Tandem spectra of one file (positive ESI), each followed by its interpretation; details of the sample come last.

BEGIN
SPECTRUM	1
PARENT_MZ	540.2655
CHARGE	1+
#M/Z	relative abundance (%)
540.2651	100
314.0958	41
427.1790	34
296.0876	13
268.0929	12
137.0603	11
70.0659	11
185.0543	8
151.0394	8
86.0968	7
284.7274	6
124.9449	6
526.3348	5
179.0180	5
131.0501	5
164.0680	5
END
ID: C22H39N5NaO9+; most likely C22H39N5O9 as [M+Na]+. No structure assigned. This ion alone may not settle the call. Estimated probability 0.92. RT 497 s.
Peak formulas, by exact mass: 70.0659 = C4H8N+; 86.0968 = C5H12N+; 131.0501 = C9H7O+; 137.0603 = C8H9O2+; 151.0394 = C8H7O3+; 164.0680 = C4H10N3O4+; 185.0543 = C5H10N2NaO4+; 296.0876 = C10H15N3NaO6+; 314.0958 = C7H16N5O9+; 540.2651 = C22H39N5NaO9+ (precursor)

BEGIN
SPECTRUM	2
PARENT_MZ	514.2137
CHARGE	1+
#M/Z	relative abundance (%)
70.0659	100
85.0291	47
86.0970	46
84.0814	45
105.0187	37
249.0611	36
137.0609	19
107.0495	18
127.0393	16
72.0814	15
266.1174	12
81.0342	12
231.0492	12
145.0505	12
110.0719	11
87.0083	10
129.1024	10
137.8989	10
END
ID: Composition C20H36NO14+; not identified further. Estimated probability 0.94. RT 498 s.
Peak formulas, by exact mass: 81.0342 = C5H5O+; 85.0291 = C4H5O2+; 87.0083 = C3H3O3+; 105.0187 = C3H5O4+; 107.0495 = C7H7O+; 127.0393 = C6H7O3+; 137.0609 = C8H9O2+; 145.0505 = C6H9O4+; 249.0611 = C9H13O8+

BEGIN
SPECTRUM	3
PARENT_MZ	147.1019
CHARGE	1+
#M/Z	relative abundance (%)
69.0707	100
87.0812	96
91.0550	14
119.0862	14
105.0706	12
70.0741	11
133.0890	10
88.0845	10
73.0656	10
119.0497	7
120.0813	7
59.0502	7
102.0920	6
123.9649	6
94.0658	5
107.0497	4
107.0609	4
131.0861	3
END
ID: C7H15O3+; most likely C7H14O3 as [M+H]+. No structure assigned. Estimated probability 0.99. RT 499 s.
Peak formulas, by exact mass: 59.0502 = C3H7O+ loss of C4H8O2; 69.0707 = C5H9+ loss of C2H6O3; 73.0656 = C4H9O+ loss of C3H6O2; 87.0812 = C5H11O+ loss of C2H4O2

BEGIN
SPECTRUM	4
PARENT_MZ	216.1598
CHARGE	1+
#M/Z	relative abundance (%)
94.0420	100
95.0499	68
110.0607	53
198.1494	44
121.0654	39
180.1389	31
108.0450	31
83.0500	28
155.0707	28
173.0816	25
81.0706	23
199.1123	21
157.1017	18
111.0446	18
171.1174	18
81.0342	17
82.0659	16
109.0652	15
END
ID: Composition C11H22NO3+; not identified further. Estimated probability 0.96. RT 500 s.
Peak formulas, by exact mass: 81.0342 = C5H5O+ loss of C6H17NO2; 81.0706 = C6H9+ loss of C5H13NO3; 82.0659 = C5H8N+ loss of C6H14O3; 83.0500 = C5H7O+ loss of C6H15NO2; 94.0420 = C6H6O+•; 95.0499 = C6H7O+ loss of C5H15NO2; 108.0450 = C6H6NO+ loss of C5H16O2; 109.0652 = C7H9O+ loss of C4H13NO2; 110.0607 = C6H8NO+ loss of C5H14O2; 111.0446 = C6H7O2+ loss of C5H15NO; 121.0654 = C8H9O+ loss of C3H13NO2; 180.1389 = C11H18NO+ loss of 2 H2O; 198.1494 = C11H20NO2+ loss of H2O

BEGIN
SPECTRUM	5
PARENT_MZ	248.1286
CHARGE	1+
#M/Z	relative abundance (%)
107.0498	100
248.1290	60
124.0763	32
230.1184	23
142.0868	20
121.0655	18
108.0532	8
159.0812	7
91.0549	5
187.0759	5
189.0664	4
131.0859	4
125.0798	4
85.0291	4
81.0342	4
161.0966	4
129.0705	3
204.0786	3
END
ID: C14H18NO3+; most likely C14H17NO3 as [M+H]+. No structure assigned. Estimated probability 0.82. RT 502 s.
Peak formulas, by exact mass: 85.0291 = C4H5O2+ loss of C10H13NO; 91.0549 = C7H7+ loss of C7H11NO3; 107.0498 = C7H7O+ loss of C7H11NO2; 121.0655 = C8H9O+ loss of C6H9NO2; 124.0763 = C7H10NO+ loss of C7H8O2; 131.0859 = C10H11+ loss of C4H7NO3; 142.0868 = C7H12NO2+ loss of C7H6O; 159.0812 = C11H11O+ loss of C3H7NO2; 187.0759 = C12H11O2+ loss of C2H7NO; 230.1184 = C14H16NO2+ loss of H2O; 248.1290 = C14H18NO3+ (precursor)

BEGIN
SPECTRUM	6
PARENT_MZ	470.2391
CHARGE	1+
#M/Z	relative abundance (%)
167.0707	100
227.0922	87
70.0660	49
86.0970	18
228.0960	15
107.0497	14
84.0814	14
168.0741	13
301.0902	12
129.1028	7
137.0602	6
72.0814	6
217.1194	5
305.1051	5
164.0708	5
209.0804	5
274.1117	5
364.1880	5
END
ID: Composition C23H36NO9+; not identified further. Estimated probability 0.96. RT 504 s.
Peak formulas, by exact mass: 107.0497 = C7H7O+; 137.0602 = C8H9O2+; 164.0708 = C9H10NO2+; 167.0707 = C9H11O3+; 227.0922 = C11H15O5+

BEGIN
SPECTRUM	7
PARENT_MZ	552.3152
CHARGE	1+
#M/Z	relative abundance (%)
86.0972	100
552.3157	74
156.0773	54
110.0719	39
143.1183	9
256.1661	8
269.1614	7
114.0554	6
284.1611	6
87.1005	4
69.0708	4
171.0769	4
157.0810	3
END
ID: Composition C25H42N7O7+; not identified further. Class: Polypeptides. Estimated probability 0.99. RT 506 s.
Peak formulas, by exact mass: 69.0708 = C5H9+; 86.0972 = C5H12N+; 110.0719 = C5H8N3+; 114.0554 = C5H8NO2+; 143.1183 = C7H15N2O+; 156.0773 = C6H10N3O2+; 256.1661 = C12H22N3O3+; 552.3157 = C25H42N7O7+ (precursor)

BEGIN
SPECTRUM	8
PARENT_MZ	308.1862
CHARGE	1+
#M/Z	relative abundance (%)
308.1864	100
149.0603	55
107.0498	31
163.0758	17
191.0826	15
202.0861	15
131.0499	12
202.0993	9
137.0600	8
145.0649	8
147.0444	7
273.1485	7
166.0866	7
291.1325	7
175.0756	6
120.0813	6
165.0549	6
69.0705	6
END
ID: Composition C17H26NO4+; not identified further. Estimated probability 0.98. RT 507 s.
Peak formulas, by exact mass: 69.0705 = C5H9+; 107.0498 = C7H7O+; 120.0813 = C8H10N+ loss of C9H16O4; 131.0499 = C9H7O+ loss of C8H19NO3; 137.0600 = C8H9O2+ loss of C9H17NO2; 145.0649 = C10H9O+ loss of C7H17NO3; 147.0444 = C9H7O2+ loss of C8H19NO2; 149.0603 = C9H9O2+ loss of C8H17NO2; 163.0758 = C10H11O2+ loss of C7H15NO2; 165.0549 = C9H9O3+ loss of C8H17NO; 166.0866 = C9H12NO2+ loss of C8H14O2; 175.0756 = C11H11O2+ loss of C6H15NO2; 202.0993 = C13H14O2+•; 308.1864 = C17H26NO4+ (precursor)

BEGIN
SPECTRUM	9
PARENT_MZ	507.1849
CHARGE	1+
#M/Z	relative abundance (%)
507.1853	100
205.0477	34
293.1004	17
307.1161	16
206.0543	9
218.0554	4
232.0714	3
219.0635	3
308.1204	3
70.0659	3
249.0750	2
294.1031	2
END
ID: C23H32NaO11+; most likely C23H32O11 as [M+Na]+. No structure assigned. Estimated probability 0.97. RT 507 s.
Peak formulas, by exact mass: 205.0477 = C9H10NaO4+; 218.0554 = C10H11NaO4+•; 219.0635 = C10H12NaO4+; 249.0750 = C11H14NaO5+; 293.1004 = C13H18NaO6+; 307.1161 = C14H20NaO6+; 507.1853 = C23H32NaO11+ (precursor)

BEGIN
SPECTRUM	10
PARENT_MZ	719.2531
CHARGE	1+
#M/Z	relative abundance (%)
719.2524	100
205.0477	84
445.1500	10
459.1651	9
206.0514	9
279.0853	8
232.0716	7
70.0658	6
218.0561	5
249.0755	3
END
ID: C33H44NaO16+; most likely C33H44O16 as [M+Na]+. No structure assigned. Estimated probability 0.91. RT 509 s.
Structure candidates for C33H44O16 [M+Na]+, most likely first: COc1cc(C(O)C(CO)Oc2c(OC)cc(C(O)C(CO)Oc3c(OC)cc(C(O)C(O)CO)cc3OC)cc2OC)cc(OC)c1O (in silico), p=0.21; not listed, p=0.79
Peak formulas, by exact mass: 205.0477 = C9H10NaO4+; 279.0853 = C12H16NaO6+; 445.1500 = C21H26NaO9+; 459.1651 = C22H28NaO9+; 719.2524 = C33H44NaO16+ (precursor)

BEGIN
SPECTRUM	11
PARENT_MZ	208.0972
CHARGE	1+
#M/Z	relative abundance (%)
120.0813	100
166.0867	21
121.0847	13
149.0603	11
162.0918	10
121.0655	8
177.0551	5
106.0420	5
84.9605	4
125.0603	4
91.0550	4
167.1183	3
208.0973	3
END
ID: Formula C11H13NO3, ion [M+H]+. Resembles N-acetylphenylalanine (CC(=O)NC(Cc1ccccc1)C(=O)O) but not peak for peak; possibly an isomer. Class: Organic acids and derivatives > Carboxylic acids and derivatives. RT 512 s.
Peak formulas, by exact mass: 120.0813 = C8H10N+ loss of C3H4O3; 149.0603 = C9H9O2+ loss of C2H5NO; 162.0918 = C10H12NO+ loss of CH2O2; 166.0867 = C9H12NO2+ loss of C2H2O; 208.0973 = C11H14NO3+ (precursor)

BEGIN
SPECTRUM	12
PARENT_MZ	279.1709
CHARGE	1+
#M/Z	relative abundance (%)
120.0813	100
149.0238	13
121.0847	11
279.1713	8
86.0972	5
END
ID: [M+H]+, C15H22N2O3, CC(C)CC(NC(=O)C(N)Cc1ccccc1)C(=O)O, H-Phe-Leu-OH [level 2] Alternative with the same formula: Phenylalanylisoleucine (CCC(C)C(NC(=O)C(N)Cc1ccccc1)C(=O)O). (Organic acids and derivatives / Carboxylic acids and derivatives). RT 513 s.
Peak formulas, by exact mass: 86.0972 = C5H12N+ loss of C10H11NO3; 120.0813 = C8H10N+ loss of C7H13NO3; 279.1713 = C15H23N2O3+ (precursor)

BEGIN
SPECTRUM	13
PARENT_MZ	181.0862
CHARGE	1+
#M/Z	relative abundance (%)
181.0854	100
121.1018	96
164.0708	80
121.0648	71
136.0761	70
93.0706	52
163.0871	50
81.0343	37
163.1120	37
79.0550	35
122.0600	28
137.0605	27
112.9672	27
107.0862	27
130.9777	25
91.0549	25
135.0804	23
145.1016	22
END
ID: Composition C10H13O3+; not identified further. Estimated probability 0.99. RT 514 s.
Peak formulas, by exact mass: 79.0550 = C6H7+ loss of C4H6O3; 81.0343 = C5H5O+ loss of C5H8O2; 91.0549 = C7H7+ loss of C3H6O3; 93.0706 = C7H9+ loss of C3H4O3; 107.0862 = C8H11+ loss of C2H2O3; 121.0648 = C8H9O+ loss of C2H4O2; 135.0804 = C9H11O+ loss of CH2O2; 137.0605 = C8H9O2+ loss of C2H4O; 181.0854 = C10H13O3+ (precursor)

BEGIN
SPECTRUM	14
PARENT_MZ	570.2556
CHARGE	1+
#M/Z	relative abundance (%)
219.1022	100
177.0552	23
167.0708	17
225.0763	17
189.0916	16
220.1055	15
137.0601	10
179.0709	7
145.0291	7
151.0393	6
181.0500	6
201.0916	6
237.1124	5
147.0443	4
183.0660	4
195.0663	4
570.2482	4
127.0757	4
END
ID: C27H40NO12+; most likely C27H36O12 as [M+NH4]+. No structure assigned. Class: Lignan glycosides. Estimated probability 0.99. RT 514 s.
Peak formulas, by exact mass: 137.0601 = C8H9O2+; 145.0291 = C9H5O2+; 151.0393 = C8H7O3+; 167.0708 = C9H11O3+; 177.0552 = C10H9O3+; 179.0709 = C10H11O3+; 181.0500 = C9H9O4+; 189.0916 = C12H13O2+; 201.0916 = C13H13O2+; 219.1022 = C13H15O3+; 225.0763 = C11H13O5+; 237.1124 = C13H17O4+

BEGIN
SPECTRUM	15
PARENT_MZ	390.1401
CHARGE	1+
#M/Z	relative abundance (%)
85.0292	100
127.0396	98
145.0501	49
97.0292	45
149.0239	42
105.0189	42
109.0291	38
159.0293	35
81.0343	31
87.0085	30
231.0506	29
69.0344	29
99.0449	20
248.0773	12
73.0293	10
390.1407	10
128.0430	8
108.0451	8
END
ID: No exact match. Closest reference: a known compound, Cc1cc(OC2OC(COC(=O)CC(=O)O)C(O)C(O)C2O)c(C(C)C)cc1O ([M+NH4]+ 432.1864), shifted by -42.0470 (-C3H6). Formula C16H20O10, [M+NH4]+. The scaffold is a hypothesis. RT 515 s.
Peak formulas, by exact mass: 69.0344 = C4H5O+; 73.0293 = C3H5O2+; 81.0343 = C5H5O+; 85.0292 = C4H5O2+; 87.0085 = C3H3O3+; 97.0292 = C5H5O2+; 99.0449 = C5H7O2+; 105.0189 = C3H5O4+; 108.0451 = C6H6NO+; 109.0291 = C6H5O2+; 127.0396 = C6H7O3+; 145.0501 = C6H9O4+; 159.0293 = C6H7O5+; 231.0506 = C9H11O7+ loss of C7H13NO3; 390.1407 = C16H24NO10+ (precursor)

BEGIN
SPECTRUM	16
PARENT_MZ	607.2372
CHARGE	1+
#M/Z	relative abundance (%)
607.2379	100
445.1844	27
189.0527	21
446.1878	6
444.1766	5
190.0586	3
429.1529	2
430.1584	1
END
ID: C28H40NaO13+; most likely C28H40O13 as [M+Na]+. No structure assigned. Class: Lignan glycosides. Estimated probability 0.97. RT 519 s.
Structure candidates for C28H40O13 [M+Na]+, most likely first: COc1cc(CC(CO)C(CO)Cc2cc(OC)c(OC3OC(CO)C(O)C(O)C3O)c(OC)c2)cc(OC)c1O, p=0.45; COCC(Cc1cc(OC)c(O)c(OC)c1)C(COC1OC(CO)C(O)C(O)C1O)Cc1cc(O)c(O)c(OC)c1, p=0.04; COc1cc(CC(CO)C(COC2OC(CO)C(O)C(O)C2O)Cc2cc(OC)c(O)c(OC)c2)cc(OC)c1O, p=0.03; not listed, p=0.48
Peak formulas, by exact mass: 189.0527 = C9H10NaO3+; 429.1529 = C21H26NaO8+ loss of C7H14O5; 444.1766 = C22H29NaO8+•; 445.1844 = C22H30NaO8+ loss of C6H10O5; 607.2379 = C28H40NaO13+ (precursor)

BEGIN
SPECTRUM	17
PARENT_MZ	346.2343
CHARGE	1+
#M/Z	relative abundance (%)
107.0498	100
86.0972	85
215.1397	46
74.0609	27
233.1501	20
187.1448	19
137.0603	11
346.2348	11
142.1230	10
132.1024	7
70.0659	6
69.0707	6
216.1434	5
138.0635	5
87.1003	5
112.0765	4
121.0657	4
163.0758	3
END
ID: C16H32N3O5+; most likely C16H31N3O5 as [M+H]+. No structure assigned. Estimated probability 1.00. RT 519 s.
Peak formulas, by exact mass: 69.0707 = C5H9+; 70.0659 = C4H8N+; 74.0609 = C3H8NO+; 86.0972 = C5H12N+; 107.0498 = C7H7O+; 112.0765 = C6H10NO+; 132.1024 = C6H14NO2+; 137.0603 = C8H9O2+; 142.1230 = C8H16NO+; 187.1448 = C9H19N2O2+ loss of C7H13NO3; 215.1397 = C10H19N2O3+ loss of C6H13NO2; 233.1501 = C10H21N2O4+ loss of C6H11NO; 346.2348 = C16H32N3O5+ (precursor)

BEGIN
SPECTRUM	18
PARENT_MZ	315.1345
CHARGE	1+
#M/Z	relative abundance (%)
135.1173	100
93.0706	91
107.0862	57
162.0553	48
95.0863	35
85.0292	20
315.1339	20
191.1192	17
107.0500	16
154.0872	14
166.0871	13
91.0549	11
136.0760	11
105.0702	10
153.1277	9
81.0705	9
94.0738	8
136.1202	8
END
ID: Best ion formula, uncertain: C17H19N2O4+. Estimated probability 0.77. RT 520 s.
Peak formulas, by exact mass: 81.0705 = C6H9+; 85.0292 = C4H5O2+; 91.0549 = C7H7+; 93.0706 = C7H9+; 95.0863 = C7H11+; 105.0702 = C8H9+; 107.0500 = C7H7O+; 107.0862 = C8H11+; 135.1173 = C10H15+ loss of C7H4N2O4; 136.0760 = C8H10NO+ loss of C9H9NO3; 154.0872 = C8H12NO2+ loss of C9H7NO2; 162.0553 = C9H8NO2+ loss of C8H11NO2; 166.0871 = C9H12NO2+ loss of C8H7NO2; 191.1192 = C11H15N2O+ loss of C6H4O3; 315.1339 = C17H19N2O4+ (precursor)

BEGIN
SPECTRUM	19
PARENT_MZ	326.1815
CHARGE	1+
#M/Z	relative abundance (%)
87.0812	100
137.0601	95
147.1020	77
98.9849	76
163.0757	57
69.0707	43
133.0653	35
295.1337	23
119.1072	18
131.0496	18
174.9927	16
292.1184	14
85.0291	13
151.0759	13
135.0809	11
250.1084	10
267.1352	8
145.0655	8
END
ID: C13H28NO8+; most likely C13H24O8 as [M+NH4]+. No structure assigned. Estimated probability 0.93. RT 522 s.
Peak formulas, by exact mass: 69.0707 = C5H9+; 85.0291 = C4H5O2+; 87.0812 = C5H11O+; 119.1072 = C6H15O2+; 131.0496 = C9H7O+ loss of C4H21NO7; 133.0653 = C9H9O+ loss of C4H19NO7; 135.0809 = C9H11O+ loss of C4H17NO7; 137.0601 = C8H9O2+ loss of C5H19NO6; 145.0655 = C10H9O+ loss of C3H19NO7; 147.1020 = C7H15O3+ loss of C6H13NO5; 151.0759 = C9H11O2+ loss of C4H17NO6; 163.0757 = C10H11O2+ loss of C3H17NO6

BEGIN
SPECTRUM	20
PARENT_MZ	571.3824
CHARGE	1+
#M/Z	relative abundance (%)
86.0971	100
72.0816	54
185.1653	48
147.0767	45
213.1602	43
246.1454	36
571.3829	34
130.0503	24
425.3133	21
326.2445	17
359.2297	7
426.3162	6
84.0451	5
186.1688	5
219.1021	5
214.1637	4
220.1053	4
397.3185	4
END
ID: C27H51N6O7+; most likely C27H50N6O7 as [M+H]+. No structure assigned. Class: Carboxylic acids and derivatives. Estimated probability 0.99. RT 523 s.
Peak formulas, by exact mass: 72.0816 = C4H10N+; 84.0451 = C4H6NO+; 86.0971 = C5H12N+; 130.0503 = C5H8NO3+; 147.0767 = C5H11N2O3+; 185.1653 = C10H21N2O+; 213.1602 = C11H21N2O2+; 219.1021 = C13H15O3+; 220.1053 = C6H14N5O4+; 246.1454 = C10H20N3O4+; 326.2445 = C15H30N6O2+•; 359.2297 = C16H31N4O5+; 397.3185 = C21H41N4O3+ loss of C6H10N2O4; 425.3133 = C22H41N4O4+ loss of C5H10N2O3; 571.3829 = C27H51N6O7+ (precursor)

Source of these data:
Organism or sample type: Cyrtopodium glutiniferum
MS platform: Q Exactive Plus
Preparation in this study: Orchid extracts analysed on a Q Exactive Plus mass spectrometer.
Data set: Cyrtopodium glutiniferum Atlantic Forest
